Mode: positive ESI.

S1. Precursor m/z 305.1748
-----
83.0497:0.13 C5H7O+
95.0496:0.21 C6H7O+
99.0445:0.12 C5H7O2+
107.0859:0.17 C8H11+
109.0651:0.24 C7H9O+
119.0858:0.12 C9H11+
121.0650:0.11 C8H9O+
123.0806:0.13
133.1012:0.11
135.0805:0.18
137.0962:0.13 C9H13O+
145.1012:0.11
149.0598:0.27 C9H9O2+
149.0962:0.29
151.0755:0.15 C9H11O2+
157.1012:0.12 C12H13+
159.1169:0.12 C12H15+
161.0961:0.21 C11H13O+
163.0754:0.13 C10H11O2+
163.1117:0.18 C11H15O+
165.0911:0.12 C10H13O2+
177.0911:0.30 C11H13O2+
187.1117:0.12 C13H15O+
191.0702:0.26 C11H11O3+
201.1274:0.16 C14H17O+
203.1066:0.16 C13H15O2+
205.1224:0.16 C13H17O2+
217.1224:0.17 C14H17O2+ loss of C4H8O2
227.1430:0.12 C16H19O+ loss of C2H6O3
229.1223:0.39 C15H17O2+ loss of C3H8O2
245.0990:0.20
245.1532:0.15 C16H21O2+ loss of C2H4O2
247.1328:1.00 C15H19O3+ loss of C3H6O
269.1533:0.12 C18H21O2+ loss of 2 H2O
287.1639:0.43 C18H23O3+ loss of H2O
305.1743:0.61 C18H25O4+ (precursor)
-----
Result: Ion formula C18H25O4+; adduct and structure open. Estimated probability 1.00. Elutes at 7.6 min.

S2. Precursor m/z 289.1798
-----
83.0496:0.13 C5H7O+
93.0703:0.31 C7H9+
95.0495:0.10 C6H7O+
95.0859:0.40 C7H11+
105.0701:0.09 C8H9+
107.0857:0.19 C8H11+
109.0650:0.17 C7H9O+
109.1013:0.07 C8H13+
111.0806:0.28 C7H11O+
119.0856:0.19 C9H11+
121.0648:0.41 C8H9O+
121.1012:0.10
125.0961:0.10 C8H13O+
135.0803:0.80
137.0959:1.00 C9H13O+
145.1010:0.20
147.0802:0.12 C10H11O+
149.0596:0.12 C9H9O2+
149.0959:0.09
153.0908:0.56 C9H13O2+
157.1010:0.09 C12H13+
159.1166:0.15 C12H15+
163.1115:0.15 C11H15O+
171.1166:0.10 C13H15+
173.0959:0.08 C12H13O+
185.1323:0.18 C14H17+
187.1115:0.17 C13H15O+
196.1245:0.07
205.1221:0.36 C13H17O2+ loss of C5H8O
209.1323:0.11 C16H17+ loss of C2H8O3
211.1478:0.17 C16H19+ loss of C2H6O3
213.1270:0.09 C15H17O+ loss of C3H8O2
229.1583:0.22 C16H21O+ loss of C2H4O2
231.1376:0.22 C15H19O2+ loss of C3H6O
271.1687:0.21 C18H23O2+ loss of H2O
289.1792:0.49 C18H25O3+ (precursor)
-----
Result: Ion formula C18H25O3+; adduct and structure open. Estimated probability 1.00. Elutes at 7.7 min.

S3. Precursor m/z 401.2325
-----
83.0497:0.17 C5H7O+
93.0704:0.17 C7H9+
95.0496:1.00 C6H7O+
105.0702:0.18 C8H9+
107.0858:0.20 C8H11+
109.0651:0.38 C7H9O+
111.0807:0.22 C7H11O+
113.0600:0.57 C6H9O2+
119.0857:0.23 C9H11+
121.0650:0.17 C8H9O+
121.1013:0.18
123.0806:0.18
131.0855:0.20 C10H11+
133.1012:0.22
135.0804:0.32
137.0597:0.16 C8H9O2+
145.1011:0.26
147.0803:0.17 C10H11O+
149.0961:0.39
153.0909:0.45 C9H13O2+
157.1011:0.20 C12H13+
159.0804:0.27 C11H11O+
159.1167:0.20 C12H15+
161.0960:0.29 C11H13O+
171.1167:0.21 C13H15+
173.0961:0.24 C12H13O+
173.1324:0.17 C13H17+
187.1116:0.41 C13H15O+
197.0961:0.16 C14H13O+
199.1116:0.23 C14H15O+
201.1273:0.27 C14H17O+
213.1272:0.19 C15H17O+
327.1591:0.35 C20H23O4+ loss of C4H10O
365.2108:0.25 C24H29O3+ loss of 2 H2O
383.2215:0.79 C24H31O4+ loss of H2O
401.2345:0.16 C24H33O5+ (precursor)
-----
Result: Ion formula C24H33O5+; adduct and structure open. Estimated probability 1.00. Elutes at 7.6 min.

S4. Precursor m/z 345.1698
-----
79.0548:0.33 C6H7+
81.0704:0.08 C6H9+
83.0497:0.03
83.0860:0.04
93.0703:0.04 C7H9+
95.0496:0.05 C6H7O+
95.0860:0.03
97.0652:0.03
107.0495:1.00 C7H7O+
107.0858:0.13 C8H11+
109.0650:0.12 C7H9O+
121.0649:0.04
121.1013:0.03
123.0806:0.04
125.0962:0.08 C8H13O+
135.0804:0.06
145.0647:0.04
149.0597:0.07 C9H9O2+
149.0960:0.04
151.0753:0.04 C9H11O2+
153.0546:0.05 C8H9O3+
161.0596:0.03
163.0752:0.09 C10H11O2+
167.1066:0.04 C10H15O2+
177.0909:0.05 C11H13O2+
179.0702:0.06 C10H11O3+
181.1221:0.04
195.1013:0.06 C11H15O3+
237.1119:0.20 C13H17O4+
299.1641:0.07 C19H23O3+ loss of CH2O2
303.1589:0.03
317.1744:0.04 C19H25O4+ loss of CO
327.1592:0.07 C20H23O4+ loss of H2O
345.1693:0.27 C20H25O5+ (precursor)
-----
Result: Ion formula C20H25O5+; adduct and structure open. Estimated probability 1.00. Elutes at 7.6 min.

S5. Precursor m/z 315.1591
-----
81.0704:0.20 C6H9+
83.0496:0.37 C5H7O+
85.0652:0.18 C5H9O+
93.0702:0.30 C7H9+
107.0857:0.17 C8H11+
109.0650:0.18 C7H9O+
119.0856:0.15 C9H11+
121.0648:1.00 C8H9O+
121.1012:0.23
123.0441:0.21 C7H7O2+
127.0753:0.30 C7H11O2+
131.0854:0.22 C10H11+
135.0803:0.32
137.0232:0.30 C7H5O3+
137.0596:0.39 C8H9O2+
149.0959:0.36
157.1010:0.32 C12H13+
159.1166:0.31 C12H15+
163.1115:0.82 C11H15O+
165.0908:0.24 C10H13O2+
171.1166:0.28 C13H15+
177.0908:0.26 C11H13O2+
185.0959:0.29 C13H13O+
187.1115:0.31 C13H15O+
189.0907:0.16 C12H13O2+
199.1115:0.25 C14H15O+
203.1064:0.32 C13H15O2+
205.1221:0.67 C13H17O2+
213.0908:0.30 C14H13O2+
227.1064:0.24 C15H15O2+ loss of C4H8O2
231.1013:0.21 C14H15O3+ loss of C5H8O
255.1375:0.24 C17H19O2+ loss of C2H4O2
269.1531:0.48 C18H21O2+ loss of CH2O2
283.1689:0.20
297.1482:0.69 C19H21O3+ loss of H2O
315.1581:0.55 C19H23O4+ (precursor)
-----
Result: Ion formula C19H23O4+; adduct and structure open. Estimated probability 1.00. Elutes at 7.7 min.

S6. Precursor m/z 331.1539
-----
81.0704:0.36 C6H9+
83.0497:0.46 C5H7O+
93.0703:0.34 C7H9+
95.0496:0.51 C6H7O+
95.0860:0.26 C7H11+
105.0702:0.35 C8H9+
107.0858:0.68 C8H11+
109.0651:0.50 C7H9O+
109.1015:0.34 C8H13+
119.0857:0.45 C9H11+
121.1013:0.28
123.0806:0.31
125.0962:0.35 C8H13O+
131.0855:0.28 C10H11+
133.1012:0.29
135.0804:1.00
145.1012:0.35
147.0804:0.43 C10H11O+
149.0961:0.38
155.0702:0.56 C8H11O3+
157.1011:0.27 C12H13+
159.0804:0.37 C11H11O+
161.0960:0.38 C11H13O+
163.0753:0.67 C10H11O2+
173.0960:0.34 C12H13O+
175.1117:0.27 C12H15O+
177.0908:0.34 C11H13O2+
187.1116:0.26 C13H15O+
201.1273:0.38 C14H17O+
217.1222:0.50 C14H17O2+
229.1210:0.28
243.1377:0.30 C16H19O2+ loss of C3H4O3
257.1171:0.27 C16H17O3+ loss of C3H6O2
313.1429:0.52 C19H21O4+ loss of H2O
313.1795:0.49
331.1530:0.78 C19H23O5+ (precursor)
-----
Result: Ion formula C19H23O5+; adduct and structure open. Estimated probability 1.00. Elutes at 7.6 min.

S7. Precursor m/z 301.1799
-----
83.0497:0.18 C5H7O+
93.0704:0.32 C7H9+
95.0496:0.33 C6H7O+
105.0703:0.11 C8H9+
107.0859:0.31 C8H11+
109.0651:0.15 C7H9O+
109.1015:0.09 C8H13+
111.0807:0.36 C7H11O+
119.0857:0.18 C9H11+
121.0650:0.31 C8H9O+
121.1014:0.40
123.0806:0.14
125.0962:0.16 C8H13O+
127.0754:0.10 C7H11O2+
131.0856:0.23 C10H11+
135.0805:0.37
147.0804:0.25 C10H11O+
149.0599:0.10 C9H9O2+
149.0961:0.96
153.0910:0.91 C9H13O2+
157.1011:0.12 C12H13+
159.1167:0.10 C12H15+
171.1168:0.16 C13H15+
175.1118:0.11 C12H15O+
179.1066:0.10 C11H15O2+
187.1116:0.09 C13H15O+
189.1275:0.09 C13H17O+
199.1117:0.23 C14H15O+
205.1223:0.22 C13H17O2+ loss of C6H8O
213.1273:0.13 C15H17O+ loss of C4H8O2
217.1222:0.12 C14H17O2+ loss of C5H8O
219.1379:0.12 C14H19O2+ loss of C5H6O
245.1170:0.11 C15H17O3+ loss of C4H8
255.1738:0.12 C18H23O+ loss of CH2O2
283.1685:0.18
301.1791:1.00 C19H25O3+ (precursor)
-----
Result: Ion formula C19H25O3+; adduct and structure open. Estimated probability 1.00. Elutes at 7.6 min.

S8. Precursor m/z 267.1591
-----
81.0705:0.10 C6H9+
83.0497:0.09 C5H7O+
93.0703:0.08 C7H9+
95.0496:0.08 C6H7O+
95.0860:0.17 C7H11+
97.0653:0.08 C6H9O+
101.0601:0.25 C5H9O2+
105.0702:0.08 C8H9+
107.0858:0.15 C8H11+
109.0651:0.13 C7H9O+
109.1015:0.13 C8H13+
119.0858:0.12 C9H11+
121.0650:0.42 C8H9O+
121.1014:0.16
123.0806:0.20
129.0547:1.00 C6H9O3+
133.1012:0.12
135.0804:0.15
137.0961:0.13 C9H13O+
147.1168:0.08 C11H15+
149.0962:0.09
161.0961:0.10 C11H13O+
165.0910:0.08 C10H13O2+
175.1481:0.08 C13H19+ loss of C2H4O4
179.1066:0.50 C11H15O2+ loss of C4H8O2
185.1324:0.08 C14H17+ loss of CH6O4
189.1274:0.11 C13H17O+ loss of C2H6O3
203.1431:0.12 C14H19O+ loss of CH2O2 + H2O
207.1380:0.09 C13H19O2+ loss of C2H4O2
213.1273:0.22 C15H17O+ loss of 3 H2O
217.1222:0.08 C14H17O2+ loss of CH6O2
221.1533:0.14 C14H21O2+ loss of CH2O2
231.1380:0.31 C15H19O2+ loss of 2 H2O
235.1328:0.19 C14H19O3+ loss of CH4O
249.1480:0.24 C15H21O3+ loss of H2O
267.1588:0.16 C15H23O4+ (precursor)
-----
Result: Ion formula C15H23O4+; adduct and structure open. Estimated probability 1.00. Elutes at 7.5 min.

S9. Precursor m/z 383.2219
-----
83.0497:0.24 C5H7O+
93.0704:0.21 C7H9+
95.0496:1.00 C6H7O+
97.0652:0.17 C6H9O+
105.0702:0.22 C8H9+
107.0859:0.27 C8H11+
109.0651:0.43 C7H9O+
109.1015:0.17 C8H13+
111.0807:0.16 C7H11O+
113.0600:0.55 C6H9O2+
119.0857:0.27 C9H11+
121.0650:0.20 C8H9O+
121.1014:0.22
123.0806:0.25
131.0856:0.21 C10H11+
133.1012:0.24
135.0805:0.33
143.0856:0.19 C11H11+
145.1012:0.30
147.0805:0.18 C10H11O+
147.1168:0.17 C11H15+
149.0961:0.45
153.0910:0.16 C9H13O2+
157.1012:0.23 C12H13+
159.0805:0.27 C11H11O+
159.1168:0.19 C12H15+
161.0960:0.32 C11H13O+
171.1167:0.20 C13H15+
173.0961:0.30 C12H13O+
187.1117:0.49 C13H15O+
199.1117:0.25 C14H15O+
201.1274:0.22 C14H17O+
213.1274:0.23 C15H17O+
327.1590:0.21 C20H23O4+ loss of C4H8
365.2132:0.24
383.2239:0.80 C24H31O4+ (precursor)
-----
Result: Ion formula C24H31O4+; adduct and structure open. Estimated probability 1.00. Elutes at 7.6 min.

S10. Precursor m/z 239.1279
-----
83.0496:0.32 C5H7O+
85.0289:0.07 C4H5O2+
93.0703:0.04
95.0495:0.03
99.0444:0.04 C5H7O2+
105.0338:0.12 C7H5O+
105.0702:0.03
107.0858:0.06 C8H11+
109.1014:0.21 C8H13+
111.0807:0.06 C7H11O+
119.0856:0.04
121.1013:0.06
123.0805:0.13
125.0961:0.04 C8H13O+
133.1011:0.05
135.0804:0.05
137.0596:0.08 C8H9O2+
137.0960:0.05 C9H13O+
139.0752:0.11 C8H11O2+
141.0909:0.04
145.1011:0.07
151.1116:0.16 C10H15O+ loss of C3H4O3
153.0909:0.18 C9H13O2+ loss of C4H6O2
161.0959:0.05 C11H13O+ loss of C2H6O3
163.0752:0.12 C10H11O2+ loss of C3H8O2
163.1116:0.18 C11H15O+ loss of C2H4O3
165.0545:0.03
175.1117:0.04
179.1065:0.48 C11H15O2+ loss of C2H4O2
181.0857:0.19 C10H13O3+ loss of C3H6O
193.1222:0.17 C12H17O2+ loss of CH2O2
197.1170:1.00 C11H17O3+ loss of C2H2O
203.1065:0.03
221.1171:0.20 C13H17O3+ loss of H2O
221.1517:0.06
239.1273:1.00 C13H19O4+ (precursor)
-----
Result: C13H19O4+; most likely C13H18O4 as [M+H]+. No structure assigned. Estimated probability 0.97. Elutes at 7.6 min.

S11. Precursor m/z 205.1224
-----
91.0547:0.04
93.0703:0.04
121.0649:0.11 C8H9O+ loss of C5H8O
145.1011:0.04
149.0596:1.00 C9H9O2+ loss of C4H8
163.1115:0.03
205.1213:0.08 C13H17O2+ (precursor)
-----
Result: Ion formula C13H17O2+; adduct and structure open. Estimated probability 1.00. Co-elutes with S7, which gives this ion as a fragment: possibly formed in the source. Elutes at 7.6 min.

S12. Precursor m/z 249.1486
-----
83.0497:0.05 C5H7O+
83.0861:0.08 C6H11+
93.0704:0.06 C7H9+
95.0496:1.00 C6H7O+
105.0702:0.05 C8H9+
107.0859:0.10 C8H11+
109.0651:0.06 C7H9O+
111.0807:0.14 C7H11O+
119.0857:0.13 C9H11+
121.1014:0.06
123.0442:0.05 C7H7O2+
123.0806:0.07
125.0962:0.05 C8H13O+
133.1012:0.06
135.0805:0.06
137.0961:0.07 C9H13O+
145.1012:0.07
147.0804:0.07 C10H11O+
147.1169:0.05 C11H15+
149.0961:0.06
153.0910:0.11 C9H13O2+ loss of C6H8O
157.1012:0.05 C12H13+ loss of C3H8O3
161.0961:0.08 C11H13O+ loss of C4H8O2
165.0547:0.05 C9H9O3+ loss of C6H12
165.0910:0.10 C10H13O2+ loss of C5H8O
173.0961:0.05 C12H13O+ loss of C3H8O2
175.0753:0.05 C11H11O2+ loss of C4H10O
175.1117:0.08 C12H15O+ loss of C3H6O2
185.1325:0.05 C14H17+ loss of CH2O2 + H2O
189.1274:0.10 C13H17O+ loss of C2H4O2
191.1067:0.07 C12H15O2+ loss of C3H6O
203.1064:0.14 C13H15O2+ loss of C2H6O
203.1430:0.12 C14H19O+ loss of CH2O2
207.1379:0.12 C13H19O2+ loss of C2H2O
231.1378:0.15 C15H19O2+ loss of H2O
249.1484:0.69 C15H21O3+ (precursor)
-----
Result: Ion formula C15H21O3+; adduct and structure open. Estimated probability 1.00. Elutes at 7.6 min.

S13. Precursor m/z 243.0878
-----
145.0759:0.01
172.0868:0.16 C10H10N3+ loss of C2HNO2
174.1026:0.01
190.0972:0.01
198.0660:0.03 C11H8N3O+ loss of CH3NO
200.0818:0.05 C11H10N3O+ loss of HNCO
216.0767:0.16 C11H10N3O2+ loss of HCN
218.0923:0.01
243.0875:1.00 C12H11N4O2+ (precursor)
-----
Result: [M+H]+ of lumichrome (C12H10N4O2); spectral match. [nH]1c(=O)[nH]c(=O)c2nc3cc(C)c(C)cc3nc12. (Organoheterocyclic compounds / Pteridines and derivatives). Elutes at 7.6 min.

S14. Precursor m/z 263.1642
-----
81.0704:0.08 C6H9+
83.0497:0.25 C5H7O+
93.0703:0.08 C7H9+
105.0702:0.09 C8H9+
107.0858:0.10 C8H11+
109.0651:0.12 C7H9O+
119.0857:0.53 C9H11+
121.0649:0.08 C8H9O+
121.1013:0.16
123.0805:0.08
133.1012:0.27
135.0804:0.13
137.0960:0.19 C9H13O+
143.0855:0.09 C11H11+
145.1011:0.12
147.0803:0.11 C10H11O+
149.0960:0.21
157.1011:0.13 C12H13+
159.1167:0.08 C12H15+
161.0960:0.32 C11H13O+
163.1116:0.08 C11H15O+
165.0909:0.09 C10H13O2+ loss of C6H10O
175.1117:0.12 C12H15O+ loss of C4H8O2
179.1065:0.56 C11H15O2+ loss of C5H8O
185.1323:0.19
189.0908:0.15 C12H13O2+ loss of C4H10O
199.1480:0.12 C15H19+ loss of CH2O2 + H2O
201.1273:0.08 C14H17O+ loss of C2H6O2
203.1065:0.11 C13H15O2+ loss of C3H8O
203.1429:0.24 C14H19O+ loss of C2H4O2
205.1222:0.09 C13H17O2+ loss of C3H6O
217.1583:0.12 C15H21O+ loss of CH2O2
227.1427:0.15 C16H19O+ loss of 2 H2O
245.1169:0.09
245.1532:0.44 C16H21O2+ loss of H2O
263.1636:1.00 C16H23O3+ (precursor)
-----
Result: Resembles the [M+H-H2O]+ spectrum of Walleminone (C=C1CC(O)C(O)C(C)C(=O)CC2C1CC2(C)C, m/z 235.1693); the precursor differs by +CO. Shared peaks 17, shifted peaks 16. That gives C16H23O3+. The formula is firmer than the structure. Elutes at 7.6 min.

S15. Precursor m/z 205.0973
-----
91.0546:0.04 C7H7+
93.0703:0.05 C7H9+
121.0649:0.14 C8H9O+ loss of C3H4N2O
145.1012:0.05
149.0596:0.97 C9H9O2+ loss of C2H4N2
159.0917:0.03
159.1167:0.03
163.1115:0.05
205.0972:1.00 C11H13N2O2+ (precursor)
-----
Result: Ion formula C11H13N2O2+; adduct and structure open. Estimated probability 1.00. Elutes at 7.6 min.

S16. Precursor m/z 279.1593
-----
83.0497:0.20 C5H7O+
93.0703:0.24 C7H9+
95.0496:0.15 C6H7O+
99.0444:0.21 C5H7O2+
105.0702:0.19 C8H9+
107.0858:0.29 C8H11+
109.0651:0.17 C7H9O+
111.0807:0.14 C7H11O+
119.0857:0.24 C9H11+
121.1013:0.17
123.0806:0.33
133.1012:0.50
135.0804:0.24
135.1168:0.14 C10H15+
145.1012:0.14
149.0960:0.17
159.0804:0.19 C11H11O+
159.1168:0.19 C12H15+
161.0960:0.57 C11H13O+
167.1066:0.45 C10H15O2+
173.1324:0.18 C13H17+
177.0910:0.25 C11H13O2+
177.1272:0.22 C12H17O+
179.1066:0.32 C11H15O2+
191.1429:0.15 C13H19O+ loss of C3H4O3
201.1273:0.27 C14H17O+ loss of C2H6O3
215.1069:0.17 C14H15O2+ loss of C2H8O2
215.1427:0.18 C15H19O+ loss of CH2O2 + H2O
219.1377:0.33 C14H19O2+ loss of C2H4O2
221.1169:0.17 C13H17O3+ loss of C3H6O
233.1185:0.15
233.1550:0.18
243.1395:0.27
261.1143:0.19
261.1506:0.37
279.1591:1.00 C16H23O4+ (precursor)
-----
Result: Ion formula C16H23O4+; adduct and structure open. Estimated probability 0.99. Elutes at 7.7 min.
Possible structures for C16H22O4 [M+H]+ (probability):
  COC(=O)C=C(C)C=CC12OC1(C)CC(=O)CC2(C)C: 15%
  CC(C=CC1(O)C(C)=C(C)C(=O)CC1(C)C)=CC(=O)O: 10%
  CC(C=O)=CC(C)C1OC2(C)OC(C=CC23CO3)C1C: 5%
  1-(1,6,6-triacetyl-3,4-dimethylcyclohex-3-en-1-yl)ethanone, CC(=O)C1(C(C)=O)CC(C)=C(C)CC1(C(C)=O)C(C)=O: 3%
  other: 67%

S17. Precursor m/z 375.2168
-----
81.0705:0.26 C6H9+
83.0497:0.44 C5H7O+
93.0704:0.47 C7H9+
95.0496:0.39 C6H7O+
105.0703:0.32 C8H9+
107.0859:0.58 C8H11+
109.0652:0.34 C7H9O+
109.1015:0.31 C8H13+
111.0808:0.28 C7H11O+
117.0701:0.26 C9H9+
119.0858:0.39 C9H11+
121.1014:0.55
125.0963:0.59 C8H13O+
131.0856:0.26 C10H11+
133.1013:0.25
135.0805:0.71
137.0961:0.24 C9H13O+
147.0804:0.33 C10H11O+
149.0961:0.49
153.0910:1.00 C9H13O2+
157.1011:0.23 C12H13+
161.0961:0.31 C11H13O+
163.0754:0.28 C10H11O2+
165.0910:0.31 C10H13O2+
167.1067:0.23 C10H15O2+
177.0909:0.27 C11H13O2+
187.1118:0.26 C13H15O+
189.0909:0.41 C12H13O2+
195.1015:0.26 C11H15O3+
209.1170:0.23 C12H17O3+
221.1162:0.22
222.1248:0.56 C13H18O3+•
223.1319:0.53
339.1956:0.23 C22H27O3+ loss of 2 H2O
357.2059:0.43 C22H29O4+ loss of H2O
375.2164:0.94 C22H31O5+ (precursor)
-----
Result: Ion formula probably C22H31O5+. Another ion of the same compound would help confirm this. Estimated probability 0.69. Elutes at 7.6 min.

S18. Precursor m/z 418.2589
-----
83.0497:0.09 C5H7O+
95.0496:0.40 C6H7O+
107.0858:0.08 C8H11+
109.0651:0.17 C7H9O+
111.0807:0.09 C7H11O+
113.0600:0.28 C6H9O2+
119.0857:0.08 C9H11+
121.0650:0.07 C8H9O+
121.1013:0.07
123.0806:0.08
131.0856:0.07 C10H11+
133.1013:0.08
135.0805:0.13
137.0597:0.07 C8H9O2+
145.1012:0.09
149.0961:0.18
153.0910:0.21 C9H13O2+
157.1011:0.07 C12H13+
159.0805:0.11 C11H11O+
159.1168:0.08 C12H15+
161.0960:0.14 C11H13O+
171.1166:0.07 C13H15+
173.0961:0.10 C12H13O+
185.0961:0.07 C13H13O+
187.1117:0.18 C13H15O+
199.1117:0.11 C14H15O+
201.1273:0.14 C14H17O+
211.1118:0.07 C15H15O+
213.1274:0.10 C15H17O+
271.1691:0.12 C18H23O2+
285.1845:0.08 C19H25O2+
327.1590:0.22
347.2001:0.08 C24H27O2+ loss of H9NO3
365.2107:0.20 C24H29O3+ loss of 2 H2O + NH3
383.2214:1.00 C24H31O4+ loss of H2O + NH3
401.2323:0.12 C24H33O5+ loss of NH3
-----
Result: C24H36NO5+; most likely C24H32O5 as [M+NH4]+. No structure assigned. Estimated probability 0.99. Elutes at 7.6 min.

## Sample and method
Species named by the depositors: Bacillariophyta
Acquired on: Q Exactive
Preparation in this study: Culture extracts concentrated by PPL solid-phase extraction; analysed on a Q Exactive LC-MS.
Extract: PPL solid-phase extraction
Project: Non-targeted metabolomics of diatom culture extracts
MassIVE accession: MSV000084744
